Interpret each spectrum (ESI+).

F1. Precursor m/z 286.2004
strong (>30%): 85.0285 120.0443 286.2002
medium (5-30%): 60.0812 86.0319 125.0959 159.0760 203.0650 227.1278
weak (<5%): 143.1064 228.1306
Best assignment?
CAR 8:1, C15H27NO4, [M+H]+; acylcarnitine by its class-specific fragments. Double-bond position and branching are not determined. It comes off at 3.1 min.
Annotated peaks: 60.0812 C3H10N+; 85.0285 C4H5O2+; 120.0443 C7H6NO+; 125.0959 C8H13O+; 143.1064 C8H15O2+; 227.1278 C12H19O4+ (C3H9N lost); 286.2002 C15H28NO4+ (precursor)

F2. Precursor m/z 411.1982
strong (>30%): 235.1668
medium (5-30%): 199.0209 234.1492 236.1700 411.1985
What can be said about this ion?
Likely formula C19H32O8 ([M+Na]+, ion C19H32NaO8+). (p = 0.94). It comes off at 3.1 min.
Annotated peaks: 199.0209 C6H8NaO6+; 235.1668 C13H24NaO2+; 411.1985 C19H32NaO8+ (precursor)

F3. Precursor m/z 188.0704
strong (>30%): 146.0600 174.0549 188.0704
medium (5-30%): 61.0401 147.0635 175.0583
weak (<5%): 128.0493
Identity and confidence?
The ion is C11H10NO2+. (p = 1.00). It comes off at 3.2 min.
Annotated peaks: 146.0600 C9H8NO+ (C2H2O lost); 174.0549 C10H8NO2+ (CH2 lost); 188.0704 C11H10NO2+ (precursor)

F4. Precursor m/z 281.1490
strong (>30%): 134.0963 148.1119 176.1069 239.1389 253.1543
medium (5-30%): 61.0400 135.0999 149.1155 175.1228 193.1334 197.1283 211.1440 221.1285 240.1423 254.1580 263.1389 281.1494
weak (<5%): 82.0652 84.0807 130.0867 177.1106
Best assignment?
The ion is C14H21N2O4+. Likely class: Carboxylic acids and derivatives. (p = 0.98). It comes off at 2.8 min.
Annotated peaks: 134.0963 C9H12N+; 148.1119 C10H14N+; 175.1228 C11H15N2+; 176.1069 C11H14NO+; 193.1334 C11H17N2O+ (C3H4O3 lost); 197.1283 C10H17N2O2+ (C4H4O2 lost); 211.1440 C11H19N2O2+ (C3H2O2 lost); 221.1285 C12H17N2O2+ (C2H4O2 lost); 239.1389 C12H19N2O3+ (C2H2O lost); 253.1543 C13H21N2O3+ (CO lost); 263.1389 C14H19N2O3+ (H2O lost); 281.1494 C14H21N2O4+ (precursor)

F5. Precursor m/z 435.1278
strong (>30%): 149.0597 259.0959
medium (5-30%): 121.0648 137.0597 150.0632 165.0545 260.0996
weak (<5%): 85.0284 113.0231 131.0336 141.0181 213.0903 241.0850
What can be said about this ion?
Likely formula C21H22O10 ([M+H]+, ion C21H23O10+). (p = 0.95). It comes off at 3.0 min.
Annotated peaks: 85.0284 C4H5O2+; 113.0231 C5H5O3+; 121.0648 C8H9O+; 137.0597 C8H9O2+; 141.0181 C6H5O4+; 149.0597 C9H9O2+; 165.0545 C9H9O3+; 259.0959 C15H15O4+
Chance of each structure for C21H22O10 [M+H]+: CC(C(=O)c1ccc(OC2OC(C(=O)O)C(O)C(O)C2O)cc1O)c1ccc(O)cc1 (0.23); not listed (0.77)

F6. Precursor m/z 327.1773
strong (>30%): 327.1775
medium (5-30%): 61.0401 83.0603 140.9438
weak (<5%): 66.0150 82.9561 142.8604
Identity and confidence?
No confident match or formula. It comes off at 3.1 min.

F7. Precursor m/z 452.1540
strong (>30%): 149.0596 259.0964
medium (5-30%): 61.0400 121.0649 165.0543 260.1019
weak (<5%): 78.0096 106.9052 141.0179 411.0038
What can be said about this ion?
Likely formula C21H22O10 ([M+NH4]+, ion C21H26NO10+). (p = 0.95). It comes off at 3.0 min.
Annotated peaks: 121.0649 C8H9O+; 149.0596 C9H9O2+; 165.0543 C9H9O3+; 259.0964 C15H15O4+
Chance of each structure for C21H22O10 [M+NH4]+: CC(C(=O)c1ccc(OC2OC(C(=O)O)C(O)C(O)C2O)cc1O)c1ccc(O)cc1 (0.16); O=C(CCc1ccccc1O)c1cc(O)ccc1OC1OC(C(=O)O)C(O)C(O)C1O (0.05); O=C(CCc1ccccc1O)c1cc(OC2OC(C(=O)O)C(O)C(O)C2O)ccc1O (0.04); not listed (0.75)

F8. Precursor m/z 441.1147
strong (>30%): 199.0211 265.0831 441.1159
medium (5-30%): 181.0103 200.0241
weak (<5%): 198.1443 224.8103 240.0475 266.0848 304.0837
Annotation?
Likely formula C21H22O9 ([M+Na]+, ion C21H22NaO9+). (p = 0.98). It comes off at 2.7 min.
Annotated peaks: 181.0103 C6H6NaO5+; 199.0211 C6H8NaO6+; 265.0831 C15H14NaO3+; 441.1159 C21H22NaO9+ (precursor)
Chance of each structure for C21H22O9 [M+Na]+: Equol 4'-O-glucuronide, O=C(O)C1OC(Oc2ccc(C3COc4cc(O)ccc4C3)cc2)C(O)C(O)C1O (0.12); Equol 7-O-glucuronide, O=C(O)C1OC(Oc2ccc3c(c2)OCC(c2ccc(O)cc2)C3)C(O)C(O)C1O (0.10); not listed (0.78)

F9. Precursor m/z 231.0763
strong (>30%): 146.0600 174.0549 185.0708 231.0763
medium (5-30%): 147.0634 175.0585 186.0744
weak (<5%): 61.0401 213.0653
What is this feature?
Likely formula C12H10N2O3 ([M+H]+, ion C12H11N2O3+). Likely class: Carboxylic acids and derivatives. (p = 0.99). It comes off at 2.9 min.
Annotated peaks: 146.0600 C9H8NO+ (C3H3NO2 lost); 174.0549 C10H8NO2+ (C2H3NO lost); 185.0708 C11H9N2O+ (CH2O2 lost); 231.0763 C12H11N2O3+ (precursor)
Chance of each structure for C12H10N2O3 [M+H]+: 2-(quinoline-2-carbonylamino)acetic acid, O=C(O)CNC(=O)c1ccc2ccccc2n1 (0.45); 2-(isoquinoline-1-carbonylamino)acetic acid, O=C(O)CNC(=O)c1nccc2ccccc12 (in silico) (0.08); not listed (0.47)

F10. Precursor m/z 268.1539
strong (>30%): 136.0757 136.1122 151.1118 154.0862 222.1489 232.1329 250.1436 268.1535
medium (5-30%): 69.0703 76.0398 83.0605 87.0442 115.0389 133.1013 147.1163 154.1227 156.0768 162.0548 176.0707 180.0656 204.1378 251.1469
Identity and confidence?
Likely formula C14H21NO4 ([M+H]+, ion C14H22NO4+). Likely class: Carboxylic acids and derivatives. (p = 0.92). It comes off at 2.8 min.
Annotated peaks: 69.0703 C5H9+; 76.0398 C2H6NO2+; 87.0442 C4H7O2+; 115.0389 C5H7O3+; 133.1013 C10H13+; 136.0757 C8H10NO+; 136.1122 C9H14N+; 147.1163 C11H15+; 151.1118 C10H15O+; 154.0862 C8H12NO2+; 154.1227 C9H16NO+; 180.0656 C9H10NO3+ (C5H12O lost); 204.1378 C13H18NO+ (CH2O2 + H2O lost); 222.1489 C13H20NO2+ (CH2O2 lost); 232.1329 C14H18NO2+ (2 H2O lost); 250.1436 C14H20NO3+ (H2O lost); 268.1535 C14H22NO4+ (precursor)
Chance of each structure for C14H21NO4 [M+H]+: CCC=CCC1C(=O)CCC1CC(=O)NCC(=O)O (in silico) (0.18); not listed (0.82)

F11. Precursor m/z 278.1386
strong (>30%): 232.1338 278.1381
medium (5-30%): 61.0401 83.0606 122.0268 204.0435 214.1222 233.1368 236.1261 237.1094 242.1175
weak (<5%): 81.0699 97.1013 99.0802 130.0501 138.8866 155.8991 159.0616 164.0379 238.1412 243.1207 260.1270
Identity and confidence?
The ion is C15H20NO4+. (p = 0.97). It comes off at 2.8 min.
Annotated peaks: 81.0699 C6H9+; 97.1013 C7H13+; 99.0802 C6H11O+; 130.0501 C5H8NO3+; 214.1222 C14H16NO+ (CH2O2 + H2O lost); 232.1338 C14H18NO2+ (CH2O2 lost); 242.1175 C15H16NO2+ (2 H2O lost); 260.1270 C15H18NO3+ (H2O lost); 278.1381 C15H20NO4+ (precursor)

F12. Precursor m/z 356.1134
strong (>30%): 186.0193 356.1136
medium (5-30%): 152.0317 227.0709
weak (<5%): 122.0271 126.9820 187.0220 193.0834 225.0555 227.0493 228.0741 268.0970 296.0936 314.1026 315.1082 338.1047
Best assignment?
Likely formula C14H23NO6S ([M+Na]+, ion C14H23NNaO6S+). Likely class: Carboxylic acids and derivatives. (p = 0.99). It comes off at 3.2 min.
Annotated peaks: 152.0317 C5H7NNaO3+; 193.0834 C9H14NaO3+; 225.0555 C9H14NaO3S+; 227.0709 C9H16NaO3S+; 296.0936 C12H19NNaO4S+ (C2H4O2 lost); 314.1026 C12H21NNaO5S+ (C2H2O lost); 356.1136 C14H23NNaO6S+ (precursor)

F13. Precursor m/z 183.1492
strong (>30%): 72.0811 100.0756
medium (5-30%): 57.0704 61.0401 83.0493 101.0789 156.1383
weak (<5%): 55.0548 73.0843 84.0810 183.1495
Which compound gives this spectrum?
The ion is C10H19N2O+. (p = 1.00). It comes off at 2.8 min.
Annotated peaks: 57.0704 C4H9+; 72.0811 C4H10N+; 83.0493 C5H7O+; 100.0756 C5H10NO+ (C5H9N lost); 156.1383 C9H18NO+ (HCN lost); 183.1495 C10H19N2O+ (precursor)

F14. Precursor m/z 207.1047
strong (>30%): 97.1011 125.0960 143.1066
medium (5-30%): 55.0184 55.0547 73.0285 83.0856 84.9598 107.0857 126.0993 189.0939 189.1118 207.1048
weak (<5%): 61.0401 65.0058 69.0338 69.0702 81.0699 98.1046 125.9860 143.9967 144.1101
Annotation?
The ion is C9H19O3S+. (p = 0.97). It comes off at 2.7 min.
Annotated peaks: 55.0184 C3H3O+; 55.0547 C4H7+; 73.0285 C3H5O2+; 81.0699 C6H9+; 83.0856 C6H11+; 97.1011 C7H13+; 107.0857 C8H11+; 125.0960 C8H13O+ (CH6O2S lost); 143.1066 C8H15O2+ (CH4OS lost); 189.0939 C9H17O2S+ (H2O lost); 207.1048 C9H19O3S+ (precursor)

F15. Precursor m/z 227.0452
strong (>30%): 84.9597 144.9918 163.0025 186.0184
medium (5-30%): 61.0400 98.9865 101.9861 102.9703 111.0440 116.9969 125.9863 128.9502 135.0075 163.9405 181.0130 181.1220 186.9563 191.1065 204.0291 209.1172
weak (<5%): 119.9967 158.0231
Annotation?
Unassigned. It comes off at 3.1 min.

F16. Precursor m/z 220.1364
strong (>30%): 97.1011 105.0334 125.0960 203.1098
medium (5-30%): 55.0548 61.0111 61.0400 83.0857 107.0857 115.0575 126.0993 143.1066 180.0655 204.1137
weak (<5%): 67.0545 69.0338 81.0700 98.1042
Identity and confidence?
The ion is C10H22NO2S+. (p = 0.96). It comes off at 2.7 min.
Annotated peaks: 55.0548 C4H7+; 61.0111 C2H5S+; 83.0857 C6H11+; 97.1011 C7H13+; 107.0857 C8H11+; 115.0575 C6H11S+; 125.0960 C8H13O+ (C2H9NOS lost); 143.1066 C8H15O2+ (C2H7NS lost); 203.1098 C10H19O2S+ (NH3 lost)

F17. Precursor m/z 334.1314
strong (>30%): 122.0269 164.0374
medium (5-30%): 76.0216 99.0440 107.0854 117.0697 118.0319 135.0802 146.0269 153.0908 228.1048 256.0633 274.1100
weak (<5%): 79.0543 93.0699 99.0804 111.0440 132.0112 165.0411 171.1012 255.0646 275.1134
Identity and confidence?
Likely formula C14H23NO6S ([M+H]+, ion C14H24NO6S+). Likely class: Carboxylic acids and derivatives. (p = 0.96). It comes off at 3.2 min.
Annotated peaks: 76.0216 C2H6NS+; 79.0543 C6H7+; 93.0699 C7H9+; 99.0440 C5H7O2+; 107.0854 C8H11+; 111.0440 C6H7O2+; 117.0697 C9H9+; 118.0319 C4H8NOS+; 122.0269 C3H8NO2S+; 132.0112 C4H6NO2S+; 135.0802 C9H11O+; 146.0269 C5H8NO2S+; 153.0908 C9H13O2+; 164.0374 C5H10NO3S+; 171.1012 C9H15O3+; 228.1048 C11H18NO2S+; 256.0633 C11H14NO4S+ (C3H10O2 lost); 274.1100 C12H20NO4S+ (C2H4O2 lost)
Chance of each structure for C14H23NO6S [M+H]+: CC(=O)NC(CSC1CC(=O)OC1CCCCCO)C(=O)O (0.08); CCCCC(O)C1OC(=O)CC1SCC(NC(C)=O)C(=O)O (in silico) (0.03); not listed (0.89)

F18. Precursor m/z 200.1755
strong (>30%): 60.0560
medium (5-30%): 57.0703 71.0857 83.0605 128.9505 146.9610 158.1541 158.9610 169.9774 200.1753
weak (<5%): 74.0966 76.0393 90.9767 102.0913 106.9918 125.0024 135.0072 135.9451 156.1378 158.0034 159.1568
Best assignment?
Likely formula C10H21N3O ([M+H]+, ion C10H22N3O+). (p = 0.93). It comes off at 3.1 min.
Annotated peaks: 57.0703 C4H9+; 71.0857 C5H11+; 74.0966 C4H12N+; 83.0605 C4H7N2+; 158.1541 C9H20NO+ (CH2N2 lost); 200.1753 C10H22N3O+ (precursor)
Chance of each structure for C10H21N3O [M+H]+: N-(diaminomethylidene)nonanamide, CCCCCCCCC(=O)N=C(N)N (in silico) (0.10); not listed (0.90)

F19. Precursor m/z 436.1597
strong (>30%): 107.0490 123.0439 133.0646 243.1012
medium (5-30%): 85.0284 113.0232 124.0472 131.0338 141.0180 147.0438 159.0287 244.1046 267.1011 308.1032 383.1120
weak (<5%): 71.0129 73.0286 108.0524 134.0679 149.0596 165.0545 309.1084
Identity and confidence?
Likely formula C21H22O9 ([M+NH4]+, ion C21H26NO9+). Likely class: Isoflavonoids. (p = 0.99). It comes off at 2.7 min.
Annotated peaks: 85.0284 C4H5O2+; 107.0490 C7H7O+; 113.0232 C5H5O3+; 123.0439 C7H7O2+; 131.0338 C5H7O4+; 133.0646 C9H9O+; 141.0180 C6H5O4+; 147.0438 C9H7O2+; 159.0287 C6H7O5+; 243.1012 C15H15O3+; 267.1011 C17H15O3+; 308.1032 C19H16O4+•; 383.1120 C21H19O7+ (2 H2O + NH3 lost)
Chance of each structure for C21H22O9 [M+NH4]+: Equol 7-O-glucuronide, O=C(O)C1OC(Oc2ccc3c(c2)OCC(c2ccc(O)cc2)C3)C(O)C(O)C1O (0.27); Equol 4'-O-glucuronide, O=C(O)C1OC(Oc2ccc(C3COc4cc(O)ccc4C3)cc2)C(O)C(O)C1O (0.09); not listed (0.64)

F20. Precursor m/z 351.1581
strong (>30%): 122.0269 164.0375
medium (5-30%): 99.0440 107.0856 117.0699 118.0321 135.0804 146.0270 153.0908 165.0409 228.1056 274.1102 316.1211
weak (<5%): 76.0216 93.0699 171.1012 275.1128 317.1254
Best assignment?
Likely formula C14H23NO6S ([M+NH4]+, ion C14H27N2O6S+). Likely class: Carboxylic acids and derivatives. (p = 0.99). It comes off at 3.2 min.
Annotated peaks: 76.0216 C2H6NS+; 99.0440 C5H7O2+; 107.0856 C8H11+; 117.0699 C9H9+; 118.0321 C4H8NOS+; 122.0269 C3H8NO2S+; 135.0804 C9H11O+; 146.0270 C5H8NO2S+; 153.0908 C9H13O2+; 164.0375 C5H10NO3S+; 171.1012 C9H15O3+; 228.1056 C11H18NO2S+; 274.1102 C12H20NO4S+ (C2H7NO2 lost); 316.1211 C14H22NO5S+ (H2O + NH3 lost)

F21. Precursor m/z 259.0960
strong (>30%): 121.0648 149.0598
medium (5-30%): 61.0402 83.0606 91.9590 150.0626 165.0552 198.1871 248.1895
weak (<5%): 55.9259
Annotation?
O-Desmethylangolensin, CC(C(=O)c1ccc(O)cc1O)c1ccc(O)cc1; C15H14O4, [M+H]+. No standard was run. Likely class: Stilbenes. (p = 0.93). It comes off at 3.1 min.
Annotated peaks: 121.0648 C8H9O+ from *C(C)c1ccc(O)cc1; 149.0598 C9H9O2+ from *C(=O)C(C)c1ccc(O)cc1; 165.0552 C9H9O3+ from *C(C)C(=O)c1ccc(O)cc1O
Chance of each structure for C15H14O4 [M+H]+: O-Desmethylangolensin, CC(C(=O)c1ccc(O)cc1O)c1ccc(O)cc1 (0.93); not listed (0.07)

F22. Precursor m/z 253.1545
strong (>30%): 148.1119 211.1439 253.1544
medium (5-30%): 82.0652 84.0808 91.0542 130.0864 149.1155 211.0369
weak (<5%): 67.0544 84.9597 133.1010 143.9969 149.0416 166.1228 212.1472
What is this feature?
Ion formula probably C13H21N2O3+. (p = 0.63). It comes off at 2.9 min.
Annotated peaks: 82.0652 C5H8N+; 84.0808 C5H10N+; 91.0542 C7H7+; 130.0864 C6H12NO2+; 133.1010 C10H13+; 148.1119 C10H14N+; 211.1439 C11H19N2O2+ (C2H2O lost); 253.1544 C13H21N2O3+ (precursor)

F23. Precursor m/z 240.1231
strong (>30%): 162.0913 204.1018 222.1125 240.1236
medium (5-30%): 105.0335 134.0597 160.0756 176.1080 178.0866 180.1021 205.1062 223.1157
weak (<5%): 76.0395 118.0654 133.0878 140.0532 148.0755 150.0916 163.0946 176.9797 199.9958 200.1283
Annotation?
Likely formula C12H17NO4 ([M+H]+, ion C12H18NO4+). (p = 0.93). It comes off at 2.9 min.
Annotated peaks: 105.0335 C7H5O+; 134.0597 C8H8NO+; 148.0755 C9H10NO+ (C3H8O3 lost); 160.0756 C10H10NO+ (C2H8O3 lost); 162.0913 C10H12NO+ (C2H6O3 lost); 178.0866 C10H12NO2+ (C2H6O2 lost); 180.1021 C10H14NO2+ (C2H4O2 lost); 204.1018 C12H14NO2+ (2 H2O lost); 222.1125 C12H16NO3+ (H2O lost); 240.1236 C12H18NO4+ (precursor)

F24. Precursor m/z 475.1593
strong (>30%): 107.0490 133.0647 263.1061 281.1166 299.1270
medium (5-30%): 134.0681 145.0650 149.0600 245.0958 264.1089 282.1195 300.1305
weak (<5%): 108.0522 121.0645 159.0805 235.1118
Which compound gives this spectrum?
Likely formula C24H26O10 ([M+H]+, ion C24H27O10+). Likely class: Lignan glycosides. (p = 0.98). It comes off at 2.9 min.
Annotated peaks: 107.0490 C7H7O+; 133.0647 C9H9O+; 145.0650 C10H9O+; 149.0600 C9H9O2+; 235.1118 C17H15O+; 245.0958 C18H13O+; 263.1061 C18H15O2+; 281.1166 C18H17O3+; 299.1270 C18H19O4+
Chance of each structure for C24H26O10 [M+H]+: Enterolactone 3''-glucuronide, O=C1OCC(Cc2cccc(OC3OC(C(=O)O)C(O)C(O)C3O)c2)C1Cc1cccc(O)c1 (0.36); Enterolactone 3'-glucuronide, O=C1OCC(Cc2cccc(O)c2)C1Cc1cccc(OC2OC(C(=O)O)C(O)C(O)C2O)c1 (0.32); not listed (0.32)

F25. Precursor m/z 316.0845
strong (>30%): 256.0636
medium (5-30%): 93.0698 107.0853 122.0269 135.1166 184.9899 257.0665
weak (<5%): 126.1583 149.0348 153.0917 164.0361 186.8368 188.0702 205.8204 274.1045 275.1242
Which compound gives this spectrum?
Likely formula C13H17NO6S ([M+H]+, ion C13H18NO6S+). (p = 0.94). It comes off at 3.2 min.
Annotated peaks: 93.0698 C7H9+; 107.0853 C8H11+; 122.0269 C3H8NO2S+; 135.1166 C10H15+; 153.0917 C9H13O2+; 184.9899 C7H5O4S+; 188.0702 C11H10NO2+; 256.0636 C11H14NO4S+ (C2H4O2 lost)
Chance of each structure for C13H17NO6S [M+H]+: 4-[(2-methoxy-2-oxoethyl)-propylsulfamoyl]benzoic acid, CCCN(CC(=O)OC)S(=O)(=O)c1ccc(C(=O)O)cc1 (0.16); 4-[2-carboxyethyl(propyl)sulfamoyl]benzoic acid, CCCN(CCC(=O)O)S(=O)(=O)c1ccc(C(=O)O)cc1 (0.12); not listed (0.72)

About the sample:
Species: Rattus norvegicus
Mass spectrometer: Q Exactive
Preparation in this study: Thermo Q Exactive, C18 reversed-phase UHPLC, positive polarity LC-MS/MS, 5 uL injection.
Method: C18 RP-UHPLC, Q Exactive, positive mode
Material: urine
